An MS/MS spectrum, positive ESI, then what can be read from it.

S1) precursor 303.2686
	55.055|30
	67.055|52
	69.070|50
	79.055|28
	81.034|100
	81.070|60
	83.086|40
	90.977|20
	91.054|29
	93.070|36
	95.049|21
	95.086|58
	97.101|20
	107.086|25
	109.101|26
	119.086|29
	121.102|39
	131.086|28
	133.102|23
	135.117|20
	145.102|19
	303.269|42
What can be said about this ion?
Ion formula C21H35O+; adduct and structure open. Retention time: 400 s.
Peaks: 303.269 C21H35O+ (precursor) | 145.102 C11H13+ | 135.117 C10H15+ | 133.102 C10H13+ | 131.086 C10H11+ | 121.102 C9H13+ | 119.086 C9H11+ | 109.101 C8H13+ | 107.086 C8H11+ | 97.101 C7H13+ | 95.086 C7H11+ | 95.049 C6H7O+ | 93.070 C7H9+ | 91.054 C7H7+ | 83.086 C6H11+ | 81.070 C6H9+ | 81.034 C5H5O+ | 79.055 C6H7+ | 69.070 C5H9+ | 67.055 C5H7+ | 55.055 C4H7+

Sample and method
Organism: Homo sapiens
Instrument: Q Exactive
Study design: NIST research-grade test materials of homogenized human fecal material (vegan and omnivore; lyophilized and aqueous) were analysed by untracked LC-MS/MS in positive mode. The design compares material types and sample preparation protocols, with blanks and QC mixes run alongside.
Sample metadata: material form: lyophilized; extract: methanol-water (1:1); treatment: vegan diet; material: feces; method: Q Exactive, C18 reverse phase, positive mode
Title: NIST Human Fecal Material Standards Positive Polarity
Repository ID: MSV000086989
